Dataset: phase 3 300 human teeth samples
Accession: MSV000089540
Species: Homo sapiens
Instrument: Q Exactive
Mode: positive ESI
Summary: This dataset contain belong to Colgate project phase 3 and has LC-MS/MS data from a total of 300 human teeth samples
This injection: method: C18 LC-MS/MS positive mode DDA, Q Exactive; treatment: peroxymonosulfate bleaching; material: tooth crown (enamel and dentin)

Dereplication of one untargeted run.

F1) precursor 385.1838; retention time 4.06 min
(80.024 10.8)
(95.086 8.4) C7H11+
(121.063 40.5) C6H10NaO+
(123.042 73.7) C5H8NaO2+
(123.081 18.0)
(125.021 13.0) C4H6NaO3+
(137.058 46.3) C6H10NaO2+
(164.081 19.5)
(165.052 12.3) C7H10NaO3+
(179.069 8.7) C8H12NaO3+
(179.105 31.8) C9H16NaO2+
(181.085 19.3) C8H14NaO3+
(183.063 21.6) C7H12NaO4+
(197.079 11.7) C8H14NaO4+ loss of C9H16O4
(237.109 8.1)
(239.089 9.1) C10H16NaO5+ loss of C7H14O3
(255.121 100.0) C11H20NaO5+ loss of C6H10O3
(385.182 8.7) C17H30NaO8+ (precursor)
What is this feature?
Ion C17H30NaO8+, likely [M+Na]+ of C17H30O8; structure open. This ion alone may not settle the call. Confidence 0.90.

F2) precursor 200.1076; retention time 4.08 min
(91.054 30.9) C7H7+ loss of C6H7NO
(95.086 5.8) C7H11+ loss of C6H3NO
(97.065 4.0) C6H9O+ loss of C7H5N
(101.060 2.6)
(105.070 100.0) C8H9+ loss of C5H5NO
(106.073 2.9)
(121.101 10.6)
(122.060 6.9) C7H8NO+ loss of C6H6
(123.081 14.6)
(128.951 6.5)
(130.967 9.1)
(131.974 4.5)
(133.066 4.1) C9H9O+ loss of C4H5N
(140.071 4.1)
(148.977 3.2)
(158.097 4.2) C11H12N+ loss of C2H2O
(165.091 2.6)
(200.107 68.8) C13H14NO+ (precursor)
Annotation?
Composition C13H14NO+; not identified further. Confidence 1.00.

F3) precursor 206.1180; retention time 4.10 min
(56.047 0.9)
(57.070 1.4) C4H9+ loss of C8H7NO2
(105.070 4.6) C8H9+ loss of C4H7NO2
(122.097 4.1) C8H12N+ loss of C4H4O2
(171.026 1.1)
(191.094 1.5) C11H13NO2+•
(206.118 100.0) C12H16NO2+ (precursor)
Which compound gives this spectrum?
Composition C12H16NO2+; not identified further. Confidence 0.98.

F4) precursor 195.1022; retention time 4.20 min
(89.060 10.3)
(95.086 10.3) C7H11+ loss of C4H4O3
(107.086 22.7) C8H11+ loss of C3H4O3
(109.065 8.9) C7H9O+ loss of C4H6O2
(119.086 20.0) C9H11+ loss of C2H4O3
(121.101 9.3) C9H13+ loss of C2H2O3
(135.044 14.8) C8H7O2+ loss of C3H8O
(135.081 57.0) C9H11O+ loss of C2H4O2
(135.117 15.9)
(137.060 12.3) C8H9O2+ loss of C3H6O
(137.097 30.5) C9H13O+ loss of C2H2O2
(149.096 100.0) C10H13O+ loss of CH2O2
(153.091 14.9) C9H13O2+ loss of C2H2O
(163.075 18.2) C10H11O2+ loss of CH4O
(167.107 37.5) C10H15O2+ loss of CO
(177.092 51.4) C11H13O2+ loss of H2O
(177.128 7.8)
(195.103 76.5) C11H15O3+ (precursor)
What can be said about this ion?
Ion C11H15O3+, likely [M+H]+ of C11H14O3; structure open. Confidence 0.87.

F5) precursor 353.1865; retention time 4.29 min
(57.922 3.6)
(95.086 5.2) C7H11+
(97.065 12.3) C6H9O+
(101.060 7.7) C5H9O2+
(111.081 6.8) C7H11O+
(113.060 7.9) C6H9O2+
(123.081 8.4)
(283.145 8.8) C17H19N2O2+ loss of C4H6O
(308.161 4.7)
(310.167 4.5)
(311.139 11.5) C18H19N2O3+ loss of C3H6
(325.192 14.9) C20H25N2O2+ loss of CO
(336.160 7.0) C21H22NO3+ loss of NH3
(338.164 10.0) C20H22N2O3+•
(353.188 100.0) C21H25N2O3+ (precursor)
Which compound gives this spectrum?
Tentative composition C21H25N2O3+. Confidence 0.55.

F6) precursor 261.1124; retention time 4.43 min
(138.068 5.0)
(165.055 15.0) C9H9O3+ loss of C6H8O
(175.076 14.3) C11H11O2+ loss of C4H6O2
(177.055 5.0) C10H9O3+ loss of C5H8O
(187.112 4.4) C13H15O+ loss of C2H2O3
(188.083 6.3)
(189.092 9.7) C12H13O2+ loss of C3H4O2
(191.071 11.7) C11H11O3+ loss of C4H6O
(202.100 6.3)
(215.107 12.6) C14H15O2+ loss of CH2O2
(217.123 5.7) C14H17O2+ loss of CO2
(219.066 100.0) C12H11O4+ loss of C3H6
(219.101 8.6) C13H15O3+ loss of C2H2O
(220.069 6.2)
(233.118 62.5) C14H17O3+ loss of CO
(234.120 7.2)
(243.102 9.2) C15H15O3+ loss of H2O
(261.112 9.3) C15H17O4+ (precursor)
Annotation?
Composition C15H17O4+; not identified further. Confidence 1.00.

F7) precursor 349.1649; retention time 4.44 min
(69.070 4.1) C5H9+
(97.065 7.9) C6H9O+
(113.060 7.0) C6H9O2+
(123.082 5.6)
(165.055 7.8) C9H9O3+ loss of C10H16O3
(175.076 12.2) C11H11O2+ loss of C8H14O4
(189.092 4.9) C12H13O2+ loss of C7H12O4
(189.128 4.7) C13H17O+ loss of C6H8O5
(215.108 9.4)
(217.123 7.3) C14H17O2+ loss of C5H8O4
(219.066 100.0) C12H11O4+ loss of C7H14O2
(219.103 6.0) C13H15O3+ loss of C6H10O3
(220.069 6.0)
(233.118 60.7) C14H17O3+ loss of C5H8O3
(234.122 4.8)
(243.103 12.8) C15H15O3+ loss of C4H10O3
(261.112 27.6)
(262.116 4.1)
Which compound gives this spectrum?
Composition C19H25O6+; not identified further. Confidence 1.00.

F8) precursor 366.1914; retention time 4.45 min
(97.065 2.9)
(123.081 2.4)
(137.061 2.2)
(165.055 5.5) C9H9O3+
(175.075 8.0) C11H11O2+ loss of C8H17NO4
(189.092 5.0) C12H13O2+ loss of C7H15NO4
(191.071 3.7)
(215.107 8.5) C14H15O2+ loss of C5H13NO4
(217.124 5.1) C14H17O2+ loss of C5H11NO4
(219.066 100.0) C12H11O4+ loss of C7H17NO2
(219.101 4.2) C13H15O3+ loss of C6H13NO3
(220.069 20.5)
(233.118 50.5) C14H17O3+ loss of C5H11NO3
(234.121 15.0)
(243.102 12.5)
(244.105 3.3)
(261.113 60.0) C15H17O4+ loss of C4H11NO2
(262.116 16.1)
Best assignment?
Ion C19H28NO6+, likely [M+NH4]+ of C19H24O6; structure open. Confidence 0.98.

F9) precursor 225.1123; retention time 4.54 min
(101.950 6.3)
(105.070 10.7) C8H9+ loss of C4H8O4
(133.065 7.8) C9H9O+ loss of C3H8O3
(135.081 8.8) C9H11O+ loss of C3H6O3
(137.097 46.3) C9H13O+ loss of C3H4O3
(151.076 7.8) C9H11O2+ loss of C3H6O2
(161.060 6.4) C10H9O2+ loss of C2H8O2
(165.091 100.0) C10H13O2+ loss of C2H4O2
(166.096 7.1)
(168.079 10.0)
(176.084 9.3)
(177.055 5.7) C10H9O3+ loss of C2H8O
(179.107 8.7) C11H15O2+ loss of CH2O2
(193.086 9.6) C11H13O3+ loss of CH4O
(197.118 28.9) C11H17O3+ loss of CO
(207.103 8.2) C12H15O3+ loss of H2O
(210.089 33.8) C11H14O4+•
(225.113 83.9) C12H17O4+ (precursor)
What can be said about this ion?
Ion C12H17O4+, likely [M+H]+ of C12H16O4; structure open. Confidence 0.98.
Candidates for C12H16O4 [M+H]+, with the chance of each: COC1=C(C)C(=O)C(OC)=C(C(C)C)C1=O: 18%; COC1=C(OC)C(=O)C(C(C)C)=C(C)C1=O: 5%; other: 77%

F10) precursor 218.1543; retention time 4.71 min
(53.917 1.4)
(95.085 2.4) C7H11+ loss of C7H9NO
(97.862 1.5)
(113.061 1.9)
(123.081 3.6)
(131.050 54.5) C9H7O+ loss of C5H13N
(132.052 4.2)
(137.096 1.9)
(148.075 4.2) C9H10NO+ loss of C5H10
(155.107 2.4)
(165.092 3.2)
(183.102 4.5)
(201.113 3.7)
(212.152 1.8)
(218.154 100.0) C14H20NO+ (precursor)
What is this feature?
Composition C14H20NO+; not identified further. Likely class: Cinnamic acids and derivatives. Confidence 1.00.

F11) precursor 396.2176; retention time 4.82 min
(83.086 2.6) C6H11+
(97.065 4.9) C6H9O+
(123.043 3.1)
(141.090 3.4)
(158.171 3.2)
(209.078 3.8)
(311.247 3.4)
(326.175 4.0) C20H24NO3+ loss of C4H6O
(353.199 5.1)
(354.170 6.4) C21H24NO4+ loss of C3H6
(368.223 57.7) C23H30NO3+ loss of CO
(369.228 9.9)
(396.217 100.0) C24H30NO4+ (precursor)
Identity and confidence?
Composition C24H30NO4+; not identified further. Confidence 0.99.

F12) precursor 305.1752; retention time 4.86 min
(71.050 10.4) C4H7O+
(83.086 12.4) C6H11+
(97.065 21.9) C6H9O+
(101.060 11.5) C5H9O2+
(111.081 50.0) C7H11O+ loss of C11H14O3
(113.060 13.1) C6H9O2+ loss of C12H16O2
(123.081 10.5)
(139.076 100.0) C8H11O2+ loss of C10H14O2
(157.086 28.7) C8H13O3+ loss of C10H12O
(169.086 9.0) C9H13O3+ loss of C9H12O
(175.075 9.8) C11H11O2+ loss of C7H14O2
(191.107 11.5) C12H15O2+ loss of C6H10O2
(217.123 13.0) C14H17O2+ loss of C4H8O2
(219.102 24.5) C13H15O3+ loss of C5H10O
(259.169 10.8) C17H23O2+ loss of CH2O2
(263.129 18.1) C15H19O4+ loss of C3H6
(287.127 8.3)
(305.172 10.8) C18H25O4+ (precursor)
What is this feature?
Composition C18H25O4+; not identified further. Confidence 0.91.

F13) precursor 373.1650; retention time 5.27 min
(74.097 3.2)
(97.065 3.8)
(107.086 3.2)
(123.081 3.5)
(142.960 2.3)
(186.796 2.1)
(215.108 6.1) C14H15O2+ loss of C7H10O4
(226.279 2.5)
(243.102 17.7) C15H15O3+ loss of C6H10O3
(257.154 3.3)
(271.097 12.9) C16H15O4+ loss of C5H10O2
(275.129 3.6)
(285.149 100.0) C18H21O3+ loss of C3H4O3
(286.153 9.7)
(329.178 3.2)
(331.122 3.8)
Best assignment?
Tentative composition C21H25O6+. Confidence 0.81.

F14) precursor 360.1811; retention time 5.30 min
(55.055 6.0) C4H7+
(71.050 6.1) C4H7O+
(97.065 21.4) C6H9O+
(99.044 25.2) C5H7O2+
(101.060 8.1) C5H9O2+
(105.034 28.4) C7H5O+
(111.081 6.9) C7H11O+
(113.060 6.1) C6H9O2+
(115.075 9.9) C6H11O2+
(123.081 10.1)
(149.060 10.6) C9H9O2+
(163.076 100.0) C10H11O2+ loss of C10H15NO3
(164.080 17.7)
(169.086 5.3) C9H13O3+ loss of C11H13NO2
(257.118 7.2) C16H17O3+ loss of C4H9NO2
(275.128 23.4) C16H19O4+ loss of C4H7NO
(301.144 7.3) C18H21O4+ loss of C2H5NO
(317.175 14.1) C19H25O4+ loss of HNCO
Which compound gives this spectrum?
Composition C20H26NO5+; not identified further. Likely class: Benzene and substituted derivatives. Confidence 1.00.

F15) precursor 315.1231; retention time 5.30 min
(105.034 14.3) C7H5O+
(149.060 100.0) C9H9O2+ loss of C9H10O3
(150.064 14.3)
(275.129 6.0)
Best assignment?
Composition C18H19O5+; not identified further. May be an in-source fragment. Confidence 1.00.

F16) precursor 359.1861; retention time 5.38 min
(97.065 9.3) C6H9O+
(99.044 9.4) C5H7O2+
(105.034 35.1) C7H5O+
(137.097 9.7) C9H13O+
(139.076 9.3) C8H11O2+
(151.076 25.0) C9H11O2+
(163.076 100.0) C10H11O2+ loss of C11H16O3
(165.091 17.9) C10H13O2+ loss of C11H14O3
(239.108 9.3) C16H15O2+ loss of C5H12O3
(257.080 9.6)
(257.119 11.7) C16H17O3+ loss of C5H10O2
(271.134 16.3) C17H19O3+ loss of C4H8O2
(289.144 13.3) C17H21O4+ loss of C4H6O
(299.128 17.8) C18H19O4+ loss of C3H8O
(299.164 13.5) C19H23O3+ loss of C2H4O2
(317.138 68.9) C18H21O5+ loss of C3H6
(331.192 23.2) C20H27O4+ loss of CO
(359.186 36.3) C21H27O5+ (precursor)
What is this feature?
Ion C21H27O5+, likely [M+H]+ of C21H26O5; structure open. Confidence 0.93.

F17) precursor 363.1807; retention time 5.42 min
(69.034 10.3) C4H5O+
(71.049 26.9) C4H7O+
(97.065 20.4) C6H9O+
(99.044 25.5) C5H7O2+
(107.967 83.7)
(109.065 12.2) C7H9O+
(113.059 14.7) C6H9O2+
(123.081 12.5)
(127.039 62.6) C6H7O3+
(191.071 24.5) C11H11O3+ loss of C9H16O3
(193.086 16.8) C11H13O3+ loss of C9H14O3
(219.066 25.8) C12H11O4+ loss of C8H16O2
(233.118 100.0) C14H17O3+ loss of C6H10O3
(234.122 8.0)
(261.111 14.6)
(261.149 10.5) C16H21O3+ loss of C4H6O3
(303.122 31.9)
(317.175 18.1) C19H25O4+ loss of CH2O2
What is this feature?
Ion C20H27O6+, likely [M+H]+ of C20H26O6; structure open. Confidence 0.94.

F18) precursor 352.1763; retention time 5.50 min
(55.055 11.1) C4H7+
(67.055 36.3) C5H7+
(69.070 10.1) C5H9+
(85.065 59.5) C5H9O+
(95.049 81.4) C6H7O+
(95.086 15.3) C7H11+
(97.065 37.6) C6H9O+
(101.060 14.2) C5H9O2+
(113.060 19.1) C6H9O2+
(123.044 8.7) C7H7O2+
(123.081 24.0)
(127.076 64.7) C7H11O2+
(131.071 15.9) C6H11O3+
(155.071 100.0) C8H11O3+ loss of C10H15NO3
(179.070 72.3) C10H11O3+ loss of C8H15NO3
(233.118 15.6) C14H17O3+ loss of C4H9NO3
(247.134 9.9) C15H19O3+ loss of C3H7NO3
(275.130 13.2)
Which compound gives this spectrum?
Ion C18H26NO6+, likely [M+NH4]+ of C18H22O6; structure open. Confidence 0.94.

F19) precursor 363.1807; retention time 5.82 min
(97.065 6.7) C6H9O+
(99.044 4.6) C5H7O2+
(219.066 7.8) C12H11O4+ loss of C8H16O2
(231.066 4.2) C13H11O4+ loss of C7H16O2
(231.101 3.6)
(233.117 12.4) C14H17O3+ loss of C6H10O3
(234.121 4.0)
(243.103 3.8)
(247.061 32.4) C13H11O5+ loss of C7H16O
(248.064 5.9)
(261.113 31.4) C15H17O4+ loss of C5H10O2
(262.115 9.5)
(271.098 4.1)
(273.112 4.3) C16H17O4+ loss of C4H10O2
(288.101 8.0)
(289.107 100.0) C16H17O5+ loss of C4H10O
(290.111 28.7)
(331.155 12.3) C19H23O5+ loss of CH4O
Annotation?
Ion C20H27O6+, likely [M+H]+ of C20H26O6; structure open. Confidence 0.95.

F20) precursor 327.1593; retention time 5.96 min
(104.071 2.5)
(109.101 2.4) C8H13+
(123.042 2.7)
(137.058 2.4)
(239.107 6.5) C16H15O2+ loss of C4H8O2
(249.091 3.3) C17H13O2+ loss of C3H10O2
(257.117 12.2) C16H17O3+ loss of C4H6O
(267.102 17.2) C17H15O3+ loss of C3H8O
(268.104 2.3)
(284.105 2.5) C17H16O4+•
(285.113 16.7) C17H17O4+ loss of C3H6
(285.144 2.8)
(299.128 6.1) C18H19O4+ loss of C2H4
(299.165 4.8) C19H23O3+ loss of CO
(300.196 4.2)
(309.150 4.3) C20H21O3+ loss of H2O
(312.135 4.9) C19H20O4+•
(327.159 100.0) C20H23O4+ (precursor)
What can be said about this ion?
Composition C20H23O4+; not identified further. Confidence 1.00.

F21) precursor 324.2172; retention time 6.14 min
(57.070 11.2) C4H9+
(59.050 6.8) C3H7O+
(69.070 4.2) C5H9+
(71.086 5.5) C5H11+
(89.060 11.3)
(95.086 6.5) C7H11+
(97.065 16.4) C6H9O+
(101.060 6.4) C5H9O2+
(109.102 4.8) C8H13+
(113.060 5.7) C6H9O2+
(119.087 4.2) C9H11+
(121.102 6.0) C9H13+
(123.042 4.2)
(123.081 13.0)
(131.070 7.9) C6H11O3+ loss of C12H19NO
(137.097 7.4) C9H13O+ loss of C9H17NO3
(149.024 100.0) C8H5O3+ loss of C10H25NO
(150.028 6.2)
What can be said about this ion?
Composition C18H30NO4+; not identified further. Likely class: Benzene and substituted derivatives. Confidence 1.00.
Candidates for C18H26O4 [M+NH4]+, with the chance of each: Dipentyl phthalate, CCCCCOC(=O)c1ccccc1C(=O)OCCCCC: 15%; bis(2-methylbutan-2-yl) benzene-1,2-dicarboxylate, CCC(C)(C)OC(=O)c1ccccc1C(=O)OC(C)(C)CC: 4%; other: 81%

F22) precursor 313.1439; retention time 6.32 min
(91.054 2.8) C7H7+
(107.967 3.4)
(109.101 1.5) C8H13+
(123.042 2.3)
(135.081 10.3) C9H11O+ loss of C10H10O3
(149.060 2.2) C9H9O2+ loss of C10H12O2
(150.104 4.4) C10H14O+•
(164.083 5.0) C10H12O2+•
(181.084 6.4)
(183.063 2.8)
(239.794 1.4)
(257.117 1.7)
(270.124 4.4)
(272.141 1.6)
(285.148 21.1) C18H21O3+ loss of CO
(298.118 5.6)
(299.165 4.2)
(313.144 100.0) C19H21O4+ (precursor)
Which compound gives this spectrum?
Composition C19H21O4+; not identified further. Confidence 0.99.

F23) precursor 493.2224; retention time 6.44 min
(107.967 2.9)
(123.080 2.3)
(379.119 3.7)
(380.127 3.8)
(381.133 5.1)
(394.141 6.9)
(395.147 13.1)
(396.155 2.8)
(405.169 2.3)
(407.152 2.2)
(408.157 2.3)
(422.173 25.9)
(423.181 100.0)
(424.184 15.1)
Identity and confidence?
Unknown.

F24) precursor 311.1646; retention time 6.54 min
(95.086 4.6) C7H11+
(107.967 5.7)
(133.877 4.4)
(197.097 15.4) C14H13O+ loss of C6H10O2
(223.113 22.8) C16H15O+ loss of C4H8O2
(227.108 9.2) C15H15O2+ loss of C5H8O
(233.097 5.5) C17H13O+ loss of C3H10O2
(241.123 34.7) C16H17O2+ loss of C4H6O
(250.097 5.4)
(251.107 69.5) C17H15O2+ loss of C3H8O
(268.144 4.8)
(269.117 14.3) C17H17O3+ loss of C3H6
(269.154 9.0) C18H21O2+ loss of C2H2O
(283.134 17.9) C18H19O3+ loss of C2H4
(283.169 13.0) C19H23O2+ loss of CO
(284.987 4.8)
(293.153 15.8)
(311.165 100.0) C20H23O3+ (precursor)
Which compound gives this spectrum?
Composition C20H23O3+; not identified further. Confidence 1.00.

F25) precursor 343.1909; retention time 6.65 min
(95.086 10.1) C7H11+
(105.034 12.2) C7H5O+
(105.070 10.5) C8H9+
(107.086 3.1)
(121.065 18.5) C8H9O+
(123.081 4.5)
(135.081 14.1) C9H11O+
(149.097 100.0) C10H13O+ loss of C11H14O3
(150.100 8.0)
(163.076 25.9) C10H11O2+ loss of C11H16O2
(167.107 9.1) C10H15O2+ loss of C11H12O2
(177.092 8.5) C11H13O2+ loss of C10H14O2
(183.102 20.0) C10H15O3+ loss of C11H12O
(195.102 42.4) C11H15O3+ loss of C10H12O
(241.123 3.5)
(251.107 7.9)
(269.118 4.3) C17H17O3+ loss of C4H10O
(311.164 4.2) C20H23O3+ loss of CH4O
What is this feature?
Composition C21H27O4+; not identified further. Confidence 1.00.

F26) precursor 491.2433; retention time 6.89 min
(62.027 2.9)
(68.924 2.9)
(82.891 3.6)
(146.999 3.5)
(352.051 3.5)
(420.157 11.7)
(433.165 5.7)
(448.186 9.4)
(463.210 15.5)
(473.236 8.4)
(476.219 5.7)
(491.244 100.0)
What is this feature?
Unknown.

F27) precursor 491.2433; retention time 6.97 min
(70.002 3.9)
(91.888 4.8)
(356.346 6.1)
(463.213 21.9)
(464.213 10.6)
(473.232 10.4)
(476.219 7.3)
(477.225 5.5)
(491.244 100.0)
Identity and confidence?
Unknown.

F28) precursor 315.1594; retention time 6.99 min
(74.097 1.0)
(81.070 1.0)
(97.065 1.1)
(99.044 1.3)
(101.060 1.3)
(105.034 3.2) C7H5O+
(111.081 1.6) C7H11O+
(121.101 1.4) C9H13+ loss of C10H10O4
(123.043 1.0)
(123.081 1.5)
(125.060 1.1)
(135.910 0.9)
(149.060 33.6) C9H9O2+ loss of C10H14O2
(150.064 1.2)
(163.126 1.0)
(245.117 1.3)
(300.137 1.3)
(315.160 100.0) C19H23O4+ (precursor)
Annotation?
Tentative composition C19H23O4+. Confidence 0.58.

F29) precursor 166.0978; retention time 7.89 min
(56.050 2.6)
(59.061 6.1) C2H7N2+ loss of C6H5NO
(80.948 9.1)
(83.024 4.8) C3H3N2O+ loss of C5H9N
(83.061 14.6) C4H7N2+ loss of C4H5NO
(97.076 2.6)
(107.061 5.6) C6H7N2+ loss of C2H5NO
(109.076 3.8)
(122.072 5.7) C6H8N3+ loss of C2H4O
(123.080 2.5)
(124.087 100.0) C6H10N3+ loss of C2H2O
(125.071 9.6) C6H9N2O+ loss of C2H3N
(125.082 22.4)
(125.090 3.8)
(148.087 9.1) C8H10N3+ loss of H2O
(150.103 3.7)
(166.098 30.5) C8H12N3O+ (precursor)
Annotation?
Composition C8H12N3O+; not identified further. Confidence 0.99.
